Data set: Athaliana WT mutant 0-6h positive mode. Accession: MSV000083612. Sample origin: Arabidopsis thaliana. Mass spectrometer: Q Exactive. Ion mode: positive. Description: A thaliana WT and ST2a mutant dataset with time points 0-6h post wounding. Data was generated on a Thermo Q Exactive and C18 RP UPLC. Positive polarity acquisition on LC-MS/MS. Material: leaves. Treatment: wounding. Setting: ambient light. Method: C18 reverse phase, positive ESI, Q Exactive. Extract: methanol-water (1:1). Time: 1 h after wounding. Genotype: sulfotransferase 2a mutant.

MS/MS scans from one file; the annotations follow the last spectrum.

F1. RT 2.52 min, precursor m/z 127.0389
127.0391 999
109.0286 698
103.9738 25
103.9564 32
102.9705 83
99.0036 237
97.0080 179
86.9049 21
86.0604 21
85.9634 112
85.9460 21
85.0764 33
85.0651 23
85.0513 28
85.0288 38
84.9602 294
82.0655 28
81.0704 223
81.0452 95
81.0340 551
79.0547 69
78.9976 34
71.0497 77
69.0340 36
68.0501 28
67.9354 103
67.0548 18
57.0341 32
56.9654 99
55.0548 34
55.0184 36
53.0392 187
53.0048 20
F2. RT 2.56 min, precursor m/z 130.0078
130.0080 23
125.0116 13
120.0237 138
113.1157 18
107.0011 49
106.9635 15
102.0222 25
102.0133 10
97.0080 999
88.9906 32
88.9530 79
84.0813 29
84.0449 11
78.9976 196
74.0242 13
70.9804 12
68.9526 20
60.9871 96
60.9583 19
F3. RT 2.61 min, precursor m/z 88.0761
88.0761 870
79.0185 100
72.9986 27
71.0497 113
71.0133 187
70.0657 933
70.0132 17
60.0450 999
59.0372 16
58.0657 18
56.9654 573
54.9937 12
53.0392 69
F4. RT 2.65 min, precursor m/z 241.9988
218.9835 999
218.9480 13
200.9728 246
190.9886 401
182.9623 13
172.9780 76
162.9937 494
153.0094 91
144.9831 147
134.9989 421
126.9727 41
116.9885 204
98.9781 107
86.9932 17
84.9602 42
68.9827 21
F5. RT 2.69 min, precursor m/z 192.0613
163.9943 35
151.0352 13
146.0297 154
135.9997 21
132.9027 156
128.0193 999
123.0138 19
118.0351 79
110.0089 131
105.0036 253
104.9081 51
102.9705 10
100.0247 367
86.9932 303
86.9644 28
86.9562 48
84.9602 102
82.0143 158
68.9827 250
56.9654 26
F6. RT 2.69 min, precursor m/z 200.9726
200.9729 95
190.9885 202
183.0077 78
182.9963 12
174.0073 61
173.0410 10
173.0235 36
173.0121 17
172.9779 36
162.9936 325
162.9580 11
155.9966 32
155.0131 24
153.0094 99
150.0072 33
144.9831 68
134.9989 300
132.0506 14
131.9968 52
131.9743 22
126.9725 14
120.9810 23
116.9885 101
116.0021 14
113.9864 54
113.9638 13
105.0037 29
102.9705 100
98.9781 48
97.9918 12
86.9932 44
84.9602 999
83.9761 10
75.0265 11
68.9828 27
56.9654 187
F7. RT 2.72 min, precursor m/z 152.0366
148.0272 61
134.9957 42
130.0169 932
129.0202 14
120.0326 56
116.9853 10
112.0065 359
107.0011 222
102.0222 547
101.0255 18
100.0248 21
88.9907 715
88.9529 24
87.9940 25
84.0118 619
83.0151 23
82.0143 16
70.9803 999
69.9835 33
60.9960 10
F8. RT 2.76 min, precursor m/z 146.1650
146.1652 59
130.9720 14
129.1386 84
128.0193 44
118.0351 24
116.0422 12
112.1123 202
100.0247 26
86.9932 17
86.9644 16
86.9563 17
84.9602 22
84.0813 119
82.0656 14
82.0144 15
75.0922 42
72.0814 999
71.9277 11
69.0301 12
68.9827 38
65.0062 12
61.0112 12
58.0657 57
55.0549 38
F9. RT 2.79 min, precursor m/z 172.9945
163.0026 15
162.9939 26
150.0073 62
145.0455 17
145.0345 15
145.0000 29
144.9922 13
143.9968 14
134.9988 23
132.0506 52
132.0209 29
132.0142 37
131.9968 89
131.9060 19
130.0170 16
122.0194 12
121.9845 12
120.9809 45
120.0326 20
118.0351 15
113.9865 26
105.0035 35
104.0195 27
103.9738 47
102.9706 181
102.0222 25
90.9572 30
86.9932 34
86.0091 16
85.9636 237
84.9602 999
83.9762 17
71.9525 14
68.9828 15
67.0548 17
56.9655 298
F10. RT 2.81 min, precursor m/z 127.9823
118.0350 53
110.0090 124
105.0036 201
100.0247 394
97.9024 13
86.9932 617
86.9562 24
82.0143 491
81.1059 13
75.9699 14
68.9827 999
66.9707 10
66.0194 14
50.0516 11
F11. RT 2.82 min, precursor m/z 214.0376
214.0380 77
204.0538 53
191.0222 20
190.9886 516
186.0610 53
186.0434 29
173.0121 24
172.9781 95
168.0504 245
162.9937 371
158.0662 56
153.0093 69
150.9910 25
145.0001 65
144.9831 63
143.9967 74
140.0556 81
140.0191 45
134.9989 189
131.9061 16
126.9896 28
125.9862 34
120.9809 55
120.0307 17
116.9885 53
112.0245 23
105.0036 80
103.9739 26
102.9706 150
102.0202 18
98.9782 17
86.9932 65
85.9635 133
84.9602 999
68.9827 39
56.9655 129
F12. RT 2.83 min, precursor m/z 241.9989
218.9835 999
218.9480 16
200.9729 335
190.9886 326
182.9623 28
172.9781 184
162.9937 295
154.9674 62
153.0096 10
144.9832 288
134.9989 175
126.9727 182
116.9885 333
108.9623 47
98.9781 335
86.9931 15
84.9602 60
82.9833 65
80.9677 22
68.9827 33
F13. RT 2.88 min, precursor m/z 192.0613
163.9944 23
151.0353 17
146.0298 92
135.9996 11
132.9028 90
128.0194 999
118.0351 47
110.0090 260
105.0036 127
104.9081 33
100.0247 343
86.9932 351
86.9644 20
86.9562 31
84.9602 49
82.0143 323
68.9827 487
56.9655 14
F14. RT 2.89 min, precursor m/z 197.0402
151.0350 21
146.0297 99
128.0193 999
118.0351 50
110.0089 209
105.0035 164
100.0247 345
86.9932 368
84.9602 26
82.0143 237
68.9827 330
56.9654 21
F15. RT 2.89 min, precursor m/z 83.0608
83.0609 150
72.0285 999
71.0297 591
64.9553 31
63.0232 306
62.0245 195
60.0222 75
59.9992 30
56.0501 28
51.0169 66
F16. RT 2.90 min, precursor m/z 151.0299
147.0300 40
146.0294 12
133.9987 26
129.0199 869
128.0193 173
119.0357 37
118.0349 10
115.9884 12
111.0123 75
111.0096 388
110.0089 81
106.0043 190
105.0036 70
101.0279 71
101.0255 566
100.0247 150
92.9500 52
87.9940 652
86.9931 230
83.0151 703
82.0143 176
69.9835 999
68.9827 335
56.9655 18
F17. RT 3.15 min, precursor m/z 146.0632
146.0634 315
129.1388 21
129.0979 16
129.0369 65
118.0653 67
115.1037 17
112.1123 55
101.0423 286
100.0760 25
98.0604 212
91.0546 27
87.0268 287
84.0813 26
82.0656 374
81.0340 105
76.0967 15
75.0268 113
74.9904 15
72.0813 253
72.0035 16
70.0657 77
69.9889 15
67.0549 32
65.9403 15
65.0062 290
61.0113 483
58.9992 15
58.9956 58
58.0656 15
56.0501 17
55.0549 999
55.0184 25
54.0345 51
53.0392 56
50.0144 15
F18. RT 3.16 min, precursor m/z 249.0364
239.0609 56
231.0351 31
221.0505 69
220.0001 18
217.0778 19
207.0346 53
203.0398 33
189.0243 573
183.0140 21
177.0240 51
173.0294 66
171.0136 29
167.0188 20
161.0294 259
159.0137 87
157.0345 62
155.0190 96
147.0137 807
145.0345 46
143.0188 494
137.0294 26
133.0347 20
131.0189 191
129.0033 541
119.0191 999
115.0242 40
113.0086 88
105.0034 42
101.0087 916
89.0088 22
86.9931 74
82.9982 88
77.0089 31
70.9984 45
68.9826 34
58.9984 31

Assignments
F1 (127.0389): Composition C6H7O3+; not identified further.
Annotated peaks: m/z 53.0392 C4H5+ (C2H2O3 lost); m/z 55.0184 C3H3O+ (C3H4O2 lost); m/z 55.0548 C4H7+ (C2O3 lost); m/z 57.0341 C3H5O+ (C3H2O2 lost); m/z 69.0340 C4H5O+ (C2H2O2 lost); m/z 71.0497 C4H7O+ (C2O2 lost); m/z 81.0340 C5H5O+ (CH2O2 lost); m/z 85.0288 C4H5O2+ (C2H2O lost); m/z 109.0286 C6H5O2+ (H2O lost); m/z 127.0391 precursor
F2 (130.0078): Unassigned.
F3 (88.0761): C4H10NO+; most likely C4H9NO as [M+H]+. No structure assigned.
Annotated peaks: m/z 53.0392 C4H5+ (H2O + NH3 lost); m/z 60.0450 C2H6NO+ (C2H4 lost); m/z 70.0657 C4H8N+ (H2O lost); m/z 71.0497 C4H7O+ (NH3 lost); m/z 88.0761 precursor
Possible structures for C4H9NO [M+H]+ (probability): N-ethylacetamide, CCNC(C)=O: 41%; 3-methylazetidin-2-ol, CC1CNC1O: 6%; 1-methylazetidin-2-ol, CN1CCC1O: 6%; 2-methylazetidin-2-ol, CC1(O)CCN1: 4%; none of these: 43%
F4 (241.9988): No annotation.
F5 (192.0613): No confident match or formula.
F6 (200.9726): No confident match or formula.
F7 (152.0366): Unassigned.
F8 (146.1650): C7H19N3, seen as [M+H]+. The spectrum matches spermidine, NCCCCNCCCN (MSI level 2). Class: Organic nitrogen compounds / Organonitrogen compounds.
Annotated peaks: m/z 55.0549 C4H7+ (C3H13N3 lost); m/z 58.0657 C3H8N+ (C4H12N2 lost); m/z 72.0814 C4H10N+ (*CCCCN); m/z 75.0922 C3H11N2+ (C4H9N lost); m/z 129.1386 C7H17N2+ (NH3 lost); m/z 146.1652 precursor
F9 (172.9945): No confident match or formula.
F10 (127.9823): No annotation.
F11 (214.0376): No confident match or formula.
F12 (241.9989): Unassigned.
F13 (192.0613): No confident match or formula.
F14 (197.0402): Unknown.
F15 (83.0608): No confident match or formula.
F16 (151.0299): No annotation.
F17 (146.0632): Composition C6H12NOS+; not identified further.
Annotated peaks: m/z 53.0392 C4H5+ (C2H7NOS lost); m/z 54.0345 C3H4N+ (C3H8OS lost); m/z 55.0549 C4H7+ (C2H5NOS lost); m/z 58.9956 C2H3S+ (C4H9NO lost); m/z 61.0113 C2H5S+ (C4H7NO lost); m/z 65.0062 CH5OS+ (C5H7N lost); m/z 70.0657 C4H8N+ (C2H4OS lost); m/z 72.0813 C4H10N+ (C2H2OS lost); m/z 75.0268 C3H7S+ (C3H5NO lost); m/z 81.0340 C5H5O+ (CH7NS lost); m/z 82.0656 C5H8N+ (CH4OS lost); m/z 87.0268 C4H7S+ (C2H5NO lost); m/z 98.0604 C5H8NO+ (CH4S lost); m/z 101.0423 C5H9S+ (CH3NO lost); m/z 129.0369 C6H9OS+ (NH3 lost); m/z 146.0634 precursor
F18 (249.0364): No confident match or formula.
